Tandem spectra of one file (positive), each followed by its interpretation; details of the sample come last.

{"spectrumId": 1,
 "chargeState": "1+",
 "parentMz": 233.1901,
 "msms": [[67.0547, 56, "C5H7+"], [79.0545, 49, "C6H7+"], [81.0338, 48, "C5H5O+"], [91.0544, 100, "C7H7+"], [105.0700, 67, "C8H9+"], [117.0700, 64, "C9H9+"], [119.0858, 82, "C9H11+"], [131.0858, 98], [145.1014, 55], [159.1171, 52, "C12H15+"], [173.1329, 80, "C13H17+"], [215.1442, 52], [215.1797, 68, "C16H23+"], [233.1898, 93, "C16H25O+ (precursor)"]]}
Result: Composition C16H25O+; not identified further. It comes off at 3.6 min.

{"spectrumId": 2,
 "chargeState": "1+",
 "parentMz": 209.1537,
 "msms": [[57.0340, 4, "C3H5O+"], [67.0546, 8, "C5H7+"], [71.0859, 13, "C5H11+"], [79.0545, 2], [83.0494, 16, "C5H7O+"], [95.0492, 100, "C6H7O+"], [96.0525, 3], [99.0805, 16, "C6H11O+"], [109.1013, 5, "C8H13+"], [127.1119, 26, "C8H15O+"], [147.1170, 3], [173.1327, 4, "C13H17+"], [191.1432, 7, "C13H19O+"], [209.1537, 8, "C13H21O2+ (precursor)"]]}
Result: Composition C13H21O2+; not identified further. It comes off at 3.6 min.

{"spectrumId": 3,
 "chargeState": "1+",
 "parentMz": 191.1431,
 "msms": [[71.0859, 53, "C5H11+"], [79.0545, 62, "C6H7+"], [91.0544, 100, "C7H7+"], [93.0700, 68, "C7H9+"], [99.0806, 31, "C6H11O+"], [105.0700, 40, "C8H9+"], [107.0493, 33, "C7H7O+"], [107.0857, 33, "C8H11+"], [117.0700, 82, "C9H9+"], [121.0650, 35, "C8H9O+"], [131.0858, 74], [147.1170, 37, "C11H15+"], [173.1328, 35, "C13H17+"], [191.1434, 76, "C13H19O+ (precursor)"]]}
Result: Composition C13H19O+; not identified further. It comes off at 3.6 min.

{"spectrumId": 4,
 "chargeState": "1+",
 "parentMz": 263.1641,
 "msms": [[91.0543, 42, "C7H7+"], [93.0700, 39, "C7H9+"], [95.0493, 37, "C6H7O+"], [105.0700, 33, "C8H9+"], [117.0700, 44, "C9H9+"], [119.0857, 63, "C9H11+"], [131.0858, 48], [143.0858, 52, "C11H11+"], [161.0964, 69, "C11H13O+"], [185.1329, 53, "C14H17+"], [209.1329, 58, "C16H17+"], [227.1435, 64, "C16H19O+"], [245.1538, 100, "C16H21O2+"], [263.1645, 45, "C16H23O3+ (precursor)"]]}
Result: Composition C16H23O3+; not identified further. It comes off at 3.6 min.

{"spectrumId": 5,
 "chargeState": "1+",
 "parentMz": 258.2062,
 "msms": [[57.0705, 13, "C4H9+"], [67.0546, 13, "C5H7+"], [69.0702, 12, "C5H9+"], [81.0702, 23, "C6H9+"], [83.0858, 12, "C6H11+"], [95.0856, 21, "C7H11+"], [107.0857, 13, "C8H11+"], [129.0701, 11, "C10H9+"], [131.0857, 14], [163.1486, 21, "C12H19+"], [173.1332, 14, "C13H17+"], [180.1749, 21, "C12H22N+"], [226.1807, 100, "C13H24NO2+"], [239.1441, 11]]}
Result: Ion C14H28NO3+, likely [M+H]+ of C14H27NO3; structure open. It comes off at 3.6 min.

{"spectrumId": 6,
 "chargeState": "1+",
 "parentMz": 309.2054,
 "msms": [[67.0547, 42, "C5H7+"], [79.0545, 58, "C6H7+"], [81.0701, 56, "C6H9+"], [91.0543, 44, "C7H7+"], [93.0700, 74, "C7H9+"], [95.0857, 100, "C7H11+"], [107.0857, 43, "C8H11+"], [117.0701, 47, "C9H9+"], [119.0857, 52, "C9H11+"], [131.0858, 46], [149.0964, 78, "C10H13O+"], [155.1068, 66], [159.1171, 41, "C12H15+"], [273.1850, 50, "C18H25O2+"]]}
Result: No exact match. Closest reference: FA 18:2;O3 ([M+H-H2O]+ 311.2217), shifted by -2.0157 (-H2). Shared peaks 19, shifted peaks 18. That gives C18H29O4+. The link is tentative. It comes off at 3.6 min.

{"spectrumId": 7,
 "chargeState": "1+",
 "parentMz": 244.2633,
 "msms": [[57.0704, 13, "C4H9+"], [62.0606, 23, "C2H8NO+"], [71.0859, 10, "C5H11+"], [85.1014, 6, "C6H13+"], [117.0701, 1], [131.0856, 1], [143.0856, 1], [185.1332, 1], [226.2529, 1], [227.1437, 1], [244.2638, 100, "C15H34NO+ (precursor)"]]}
Result: Ion C15H34NO+, likely [M+H]+ of C15H33NO; structure open. It comes off at 3.6 min.
Structure candidates for C15H33NO [M+H]+, most likely first: 2-(tridecan-2-ylamino)ethanol, CCCCCCCCCCCC(C)NCCO (0.16); none of these (0.84)

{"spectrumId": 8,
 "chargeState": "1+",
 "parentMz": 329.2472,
 "msms": [[67.0546, 19, "C5H7+"], [79.0545, 16, "C6H7+"], [81.0702, 28, "C6H9+"], [91.0544, 19, "C7H7+"], [93.0700, 23, "C7H9+"], [95.0857, 17, "C7H11+"], [105.0700, 20, "C8H9+"], [117.0700, 34, "C9H9+"], [119.0858, 16, "C9H11+"], [129.0700, 20, "C10H9+"], [131.0858, 49], [143.0857, 18, "C11H11+"], [145.1014, 28], [329.2477, 100, "C22H33O2+ (precursor)"]]}
Result: Composition C22H33O2+; not identified further. It comes off at 3.6 min.

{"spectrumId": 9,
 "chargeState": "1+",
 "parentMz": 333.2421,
 "msms": [[57.0340, 34, "C3H5O+"], [67.0547, 46, "C5H7+"], [79.0545, 37, "C6H7+"], [81.0701, 50, "C6H9+"], [91.0543, 40, "C7H7+"], [93.0700, 45, "C7H9+"], [95.0493, 36, "C6H7O+"], [95.0857, 36, "C7H11+"], [105.0701, 78, "C8H9+"], [113.0599, 100, "C6H9O2+"], [119.0857, 36, "C9H11+"], [133.1014, 32], [241.1954, 33, "C18H25+"], [333.2425, 83, "C21H33O3+ (precursor)"]]}
Result: Composition C21H33O3+; not identified further. It comes off at 3.6 min.

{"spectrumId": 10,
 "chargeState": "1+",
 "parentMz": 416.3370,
 "msms": [[60.0813, 13, "C3H10N+"], [67.0546, 4, "C5H7+"], [79.0546, 5, "C6H7+"], [81.0702, 7, "C6H9+"], [85.0287, 100, "C4H5O2+"], [91.0544, 4], [93.0700, 6, "C7H9+"], [95.0857, 5, "C7H11+"], [105.0701, 5, "C8H9+"], [107.0856, 4], [119.0858, 4, "C9H11+"], [121.1014, 4], [339.2538, 7, "C20H35O4+"], [416.3378, 54, "C23H46NO5+ (precursor)"]]}
Result: acylcarnitine; CAR 16:0;O; C23H45NO5; [M+H]+. Only the carbons, unsaturation and extra oxygens of the chain are known. It comes off at 3.6 min.

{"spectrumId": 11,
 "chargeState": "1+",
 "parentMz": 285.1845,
 "msms": [[91.0544, 19, "C7H7+"], [105.0701, 19, "C8H9+"], [107.0493, 24, "C7H7O+"], [117.0701, 31, "C9H9+"], [129.0700, 26, "C10H9+"], [131.0858, 21], [143.0857, 26, "C11H11+"], [157.1015, 24, "C12H13+"], [169.1016, 19, "C13H13+"], [171.1172, 29, "C13H15+"], [225.1643, 30, "C17H21+"], [267.1743, 23, "C19H23O+"], [268.2635, 23], [285.1849, 100, "C19H25O2+ (precursor)"]]}
Result: Composition C19H25O2+; not identified further. It comes off at 3.7 min.

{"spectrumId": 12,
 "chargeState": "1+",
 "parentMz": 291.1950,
 "msms": [[81.0701, 100, "C6H9+"], [91.0543, 60, "C7H7+"], [93.0700, 49, "C7H9+"], [105.0700, 57, "C8H9+"], [117.0701, 44, "C9H9+"], [119.0857, 47, "C9H11+"], [131.0857, 53], [133.1013, 43], [145.1014, 48], [147.1170, 71, "C11H15+"], [159.1171, 60, "C12H15+"], [171.1170, 51, "C13H15+"], [273.1849, 80, "C18H25O2+"], [291.1953, 58, "C18H27O3+ (precursor)"]]}
Result: Composition C18H27O3+; not identified further. It comes off at 3.7 min.

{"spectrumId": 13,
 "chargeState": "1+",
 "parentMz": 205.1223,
 "msms": [[67.0547, 9, "C5H7+"], [79.0545, 10, "C6H7+"], [91.0544, 20, "C7H7+"], [105.0701, 24, "C8H9+"], [117.0701, 23, "C9H9+"], [131.0858, 32], [141.0701, 9, "C11H9+"], [143.0858, 12, "C11H11+"], [145.1015, 100], [159.1172, 22, "C12H15+"], [163.1120, 16, "C11H15O+"], [169.1015, 25, "C13H13+"], [187.1121, 35, "C13H15O+"], [205.1228, 58, "C13H17O2+ (precursor)"]]}
Result: Composition C13H17O2+; not identified further. It comes off at 3.7 min.

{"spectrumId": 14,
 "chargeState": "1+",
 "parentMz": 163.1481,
 "msms": [[61.0289, 3], [67.0546, 8, "C5H7+"], [79.0545, 11, "C6H7+"], [81.0701, 4], [85.0286, 2], [91.0544, 14, "C7H7+"], [93.0700, 100, "C7H9+"], [94.0733, 4], [95.0492, 5], [95.0856, 3], [107.0857, 6, "C8H11+"], [121.1014, 6], [135.1170, 2], [163.1484, 8, "C12H19+ (precursor)"]]}
Result: Composition C12H19+; not identified further. It comes off at 3.7 min.

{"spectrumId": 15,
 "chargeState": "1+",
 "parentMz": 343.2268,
 "msms": [[79.0545, 36, "C6H7+"], [81.0701, 40, "C6H9+"], [91.0543, 58, "C7H7+"], [93.0700, 47, "C7H9+"], [105.0700, 89, "C8H9+"], [117.0700, 47, "C9H9+"], [119.0857, 52, "C9H11+"], [129.0700, 33, "C10H9+"], [131.0857, 48], [147.1170, 100, "C11H15+"], [169.1014, 35, "C13H13+"], [171.1171, 46, "C13H15+"], [325.2161, 57, "C22H29O2+"], [343.2265, 66, "C22H31O3+ (precursor)"]]}
Result: Composition C22H31O3+; not identified further. It comes off at 3.7 min.

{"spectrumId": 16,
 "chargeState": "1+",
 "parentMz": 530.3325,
 "msms": [[81.0701, 66, "C6H9+"], [91.0543, 46, "C7H7+"], [93.0700, 52, "C7H9+"], [95.0856, 49, "C7H11+"], [105.0701, 72, "C8H9+"], [119.0857, 66, "C9H11+"], [121.1013, 51], [133.1015, 57], [147.1169, 62, "C11H15+"], [159.1172, 51, "C12H15+"], [161.1328, 100, "C12H17+"], [175.1485, 80, "C13H19+"], [241.1954, 91, "C18H25+"], [259.2058, 97, "C18H27O+"]]}
Result: Ion C27H48NO9+, likely [M+NH4]+ of C27H44O9; structure open. It comes off at 3.7 min.

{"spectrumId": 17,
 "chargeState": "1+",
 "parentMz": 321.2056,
 "msms": [[79.0545, 14, "C6H7+"], [81.0701, 20, "C6H9+"], [93.0700, 25, "C7H9+"], [95.0857, 17, "C7H11+"], [97.0649, 19, "C6H9O+"], [107.0856, 18, "C8H11+"], [135.0806, 14, "C9H11O+"], [137.0599, 100, "C8H9O2+"], [149.1328, 16, "C11H17+"], [161.1328, 23, "C12H17+"], [173.1328, 14, "C13H17+"], [285.1852, 17, "C19H25O2+"], [303.1960, 85, "C19H27O3+"], [303.2317, 14]]}
Result: Ion C19H29O4+, likely [M+H]+ of C19H28O4; structure open. It comes off at 3.8 min.

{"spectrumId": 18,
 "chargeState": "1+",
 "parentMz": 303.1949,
 "msms": [[79.0545, 16, "C6H7+"], [81.0701, 21, "C6H9+"], [93.0700, 21, "C7H9+"], [95.0856, 22, "C7H11+"], [97.0649, 32, "C6H9O+"], [107.0856, 17, "C8H11+"], [131.0857, 25], [135.0806, 19, "C9H11O+"], [137.0599, 100, "C8H9O2+"], [161.1327, 24, "C12H17+"], [173.1326, 16, "C13H17+"], [237.1487, 27, "C14H21O3+"], [285.1851, 19, "C19H25O2+"], [303.1956, 91, "C19H27O3+ (precursor)"]]}
Result: Composition C19H27O3+; not identified further. Likely class: Steroids and steroid derivatives. May be an in-source fragment of scan 17. It comes off at 3.8 min.

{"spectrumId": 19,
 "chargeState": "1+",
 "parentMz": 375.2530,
 "msms": [[67.0547, 60, "C5H7+"], [79.0545, 76, "C6H7+"], [81.0701, 76, "C6H9+"], [91.0543, 100, "C7H7+"], [93.0700, 94, "C7H9+"], [105.0700, 98, "C8H9+"], [117.0700, 85, "C9H9+"], [119.0857, 89, "C9H11+"], [129.0701, 65, "C10H9+"], [131.0857, 88], [133.1013, 59], [143.0857, 63, "C11H11+"], [145.1014, 57], [325.2164, 61, "C22H29O2+"]]}
Result: Ion C23H35O4+, likely [M+H]+ of C23H34O4; structure open. It comes off at 3.8 min.

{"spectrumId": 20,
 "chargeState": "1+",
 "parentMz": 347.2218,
 "msms": [[91.0543, 67, "C7H7+"], [93.0700, 60, "C7H9+"], [105.0700, 72, "C8H9+"], [109.0649, 63, "C7H9O+"], [117.0700, 67, "C9H9+"], [131.0857, 76], [145.1014, 69], [159.1171, 74, "C12H15+"], [171.1170, 64, "C13H15+"], [213.1640, 100, "C16H21+"], [227.1797, 66, "C17H23+"], [237.1640, 76, "C18H21+"], [255.1744, 87, "C18H23O+"], [347.2221, 67, "C21H31O4+ (precursor)"]]}
Result: Composition C21H31O4+; not identified further. It comes off at 3.8 min.

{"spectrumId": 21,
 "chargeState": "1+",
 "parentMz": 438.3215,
 "msms": [[67.0546, 33, "C5H7+"], [79.0545, 36, "C6H7+"], [81.0701, 41, "C6H9+"], [91.0543, 33, "C7H7+"], [93.0700, 35, "C7H9+"], [95.0856, 26, "C7H11+"], [105.0700, 100, "C8H9+"], [107.0856, 24, "C8H11+"], [109.0650, 20, "C7H9O+"], [117.0700, 27, "C9H9+"], [119.0857, 30, "C9H11+"], [122.0968, 23], [131.0858, 27], [145.1015, 21]]}
Result: Composition C25H44NO5+; not identified further. It comes off at 3.8 min.

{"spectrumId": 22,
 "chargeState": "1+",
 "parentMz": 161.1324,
 "msms": [[55.0548, 6, "C4H7+"], [67.0546, 39, "C5H7+"], [69.0702, 5, "C5H9+"], [79.0545, 13, "C6H7+"], [81.0701, 19, "C6H9+"], [91.0543, 100, "C7H7+"], [93.0700, 17, "C7H9+"], [95.0857, 15, "C7H11+"], [105.0700, 51, "C8H9+"], [117.0700, 43, "C9H9+"], [119.0857, 87, "C9H11+"], [133.1014, 29], [143.0858, 12], [161.1327, 67, "C12H17+ (precursor)"]]}
Result: Composition C12H17+; not identified further. It comes off at 3.8 min.

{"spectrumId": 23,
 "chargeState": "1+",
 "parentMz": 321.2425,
 "msms": [[79.0545, 22, "C6H7+"], [81.0701, 37, "C6H9+"], [91.0543, 20, "C7H7+"], [93.0700, 46, "C7H9+"], [95.0856, 25, "C7H11+"], [105.0700, 23, "C8H9+"], [107.0856, 29, "C8H11+"], [109.0650, 20, "C7H9O+"], [119.0857, 20, "C9H11+"], [121.1013, 18], [123.0806, 18, "C8H11O+"], [149.1328, 31, "C11H17+"], [275.2367, 19, "C19H31O+"], [303.2313, 100, "C20H31O2+"]]}
Result: Ion C20H33O3+, likely [M+H]+ of C20H32O3; structure open. It comes off at 3.8 min.

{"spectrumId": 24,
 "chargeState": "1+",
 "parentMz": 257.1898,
 "msms": [[67.0546, 32, "C5H7+"], [81.0702, 37, "C6H9+"], [117.0699, 42, "C9H9+"], [129.0700, 44, "C10H9+"], [131.0857, 43], [145.1014, 32], [157.1015, 35, "C12H13+"], [159.1171, 81, "C12H15+"], [171.1171, 36, "C13H15+"], [173.1328, 62, "C13H17+"], [183.1171, 45, "C14H15+"], [197.1330, 45, "C15H17+"], [239.1801, 62, "C18H23+"], [257.1905, 100, "C18H25O+ (precursor)"]]}
Result: Composition C18H25O+; not identified further. It comes off at 3.8 min.

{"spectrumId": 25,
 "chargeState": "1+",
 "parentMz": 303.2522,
 "msms": [[57.0340, 64, "C3H5O+"], [57.0704, 100, "C4H9+"], [67.0546, 36, "C5H7+"], [69.0703, 36, "C5H9+"], [71.0859, 87, "C5H11+"], [81.0701, 62, "C6H9+"], [85.1014, 49, "C6H13+"], [91.0543, 31, "C7H7+"], [93.0701, 29, "C7H9+"], [95.0857, 87, "C7H11+"], [109.1013, 40, "C8H13+"], [131.0857, 29], [211.2060, 30, "C14H27O+"], [285.2427, 67, "C17H33O3+"]]}
Result: Composition C17H35O4+; not identified further. Likely class: Glycerolipids. It comes off at 3.8 min.

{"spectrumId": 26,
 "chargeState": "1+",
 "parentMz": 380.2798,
 "msms": [[67.0546, 75, "C5H7+"], [71.0859, 58, "C5H11+"], [79.0545, 66, "C6H7+"], [81.0701, 98, "C6H9+"], [91.0543, 87, "C7H7+"], [93.0700, 87, "C7H9+"], [95.0857, 77, "C7H11+"], [99.0805, 60, "C6H11O+"], [105.0700, 84, "C8H9+"], [117.0700, 66, "C9H9+"], [119.0857, 100, "C9H11+"], [131.0857, 76], [147.1170, 55, "C11H15+"], [309.2050, 51, "C18H29O4+"]]}
Result: Composition C22H38NO4+; not identified further. It comes off at 3.8 min.

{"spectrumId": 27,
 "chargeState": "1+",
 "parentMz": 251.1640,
 "msms": [[81.0702, 27, "C6H9+"], [93.0701, 17, "C7H9+"], [95.0857, 18, "C7H11+"], [117.0701, 18, "C9H9+"], [131.0857, 25], [135.0806, 38, "C9H11O+"], [145.1014, 15], [159.1172, 28, "C12H15+"], [173.1328, 64, "C13H17+"], [183.1171, 37, "C14H15+"], [191.1433, 18, "C13H19O+"], [201.1277, 100, "C14H17O+"], [219.1384, 83, "C14H19O2+"], [251.1634, 25, "C15H23O3+ (precursor)"]]}
Result: Ion C15H23O3+, likely [M+H]+ of C15H22O3; structure open. It comes off at 3.8 min.

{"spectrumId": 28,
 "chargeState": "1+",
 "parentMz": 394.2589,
 "msms": [[67.0546, 60, "C5H7+"], [79.0545, 70, "C6H7+"], [81.0338, 51, "C5H5O+"], [81.0701, 79, "C6H9+"], [91.0543, 85, "C7H7+"], [93.0700, 100, "C7H9+"], [95.0856, 45, "C7H11+"], [105.0700, 83, "C8H9+"], [107.0857, 52, "C8H11+"], [117.0701, 68, "C9H9+"], [119.0857, 78, "C9H11+"], [131.0857, 55], [133.1014, 40], [135.0806, 49, "C9H11O+"]]}
Result: Ion C22H36NO5+, likely [M+NH4]+ of C22H32O5; structure open. It comes off at 3.9 min.

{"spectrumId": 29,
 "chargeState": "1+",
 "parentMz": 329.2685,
 "msms": [[67.0546, 70, "C5H7+"], [69.0703, 65, "C5H9+"], [79.0545, 47, "C6H7+"], [81.0701, 100, "C6H9+"], [83.0858, 48, "C6H11+"], [93.0701, 68, "C7H9+"], [95.0857, 75, "C7H11+"], [105.0700, 49, "C8H9+"], [107.0857, 55, "C8H11+"], [117.0700, 71, "C9H9+"], [121.1013, 82], [131.0857, 92], [135.1171, 58, "C10H15+"], [145.1013, 54]]}
Result: Composition C19H37O4+; not identified further. It comes off at 3.9 min.

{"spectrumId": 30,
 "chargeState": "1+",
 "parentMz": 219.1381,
 "msms": [[91.0543, 41, "C7H7+"], [105.0700, 19, "C8H9+"], [117.0700, 37, "C9H9+"], [119.0857, 17, "C9H11+"], [131.0857, 29], [135.0806, 35, "C9H11O+"], [141.0701, 22, "C11H9+"], [145.1014, 21], [157.1015, 20, "C12H13+"], [159.1171, 36, "C12H15+"], [173.1328, 59, "C13H17+"], [183.1171, 48, "C14H15+"], [201.1276, 90, "C14H17O+"], [219.1384, 100, "C14H19O2+ (precursor)"]]}
Result: Composition C14H19O2+; not identified further. Possibly an in-source product of scan 27. It comes off at 3.9 min.

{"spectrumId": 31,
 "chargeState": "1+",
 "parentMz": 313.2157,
 "msms": [[81.0701, 35, "C6H9+"], [91.0543, 31, "C7H7+"], [93.0700, 37, "C7H9+"], [95.0856, 54, "C7H11+"], [117.0700, 32, "C9H9+"], [129.0700, 64, "C10H9+"], [131.0857, 34], [143.0857, 49, "C11H11+"], [157.1015, 41, "C12H13+"], [169.1014, 31, "C13H13+"], [171.1170, 59, "C13H15+"], [263.1795, 49, "C20H23+"], [281.1898, 53, "C20H25O+"], [313.2155, 100, "C21H29O2+ (precursor)"]]}
Result: Composition C21H29O2+; not identified further. It comes off at 3.9 min.

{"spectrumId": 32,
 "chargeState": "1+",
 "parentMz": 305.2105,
 "msms": [[81.0701, 13, "C6H9+"], [95.0856, 8, "C7H11+"], [109.0650, 6, "C7H9O+"], [109.1013, 4, "C8H13+"], [111.0442, 13, "C6H7O2+"], [121.1013, 4], [125.0599, 4, "C7H9O2+"], [137.0599, 100, "C8H9O2+"], [147.1169, 5, "C11H15+"], [161.0963, 5, "C11H13O+"], [161.1328, 4], [175.1121, 5, "C12H15O+"], [259.2058, 5, "C18H27O+"], [305.2111, 8, "C19H29O3+ (precursor)"]]}
Result: Composition C19H29O3+; not identified further. It comes off at 3.9 min.

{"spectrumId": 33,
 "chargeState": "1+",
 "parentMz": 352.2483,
 "msms": [[67.0546, 70, "C5H7+"], [81.0701, 93, "C6H9+"], [91.0543, 66, "C7H7+"], [93.0700, 93, "C7H9+"], [95.0856, 74, "C7H11+"], [105.0700, 82, "C8H9+"], [119.0857, 83, "C9H11+"], [121.1013, 76], [133.1013, 71], [147.1170, 70, "C11H15+"], [161.1327, 98, "C12H17+"], [175.1484, 64, "C13H19+"], [241.1954, 74, "C18H25+"], [259.2057, 100, "C18H27O+"]]}
Result: Best ion formula, uncertain: C20H34NO4+. It comes off at 3.9 min.

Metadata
Source given for the study: environmental samples
Mass spectrometer: Q Exactive
Preparation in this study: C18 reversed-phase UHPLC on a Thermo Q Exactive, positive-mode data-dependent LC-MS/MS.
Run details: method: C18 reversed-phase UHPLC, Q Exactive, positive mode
Dataset: EMP 500 Metabolomics
Accession: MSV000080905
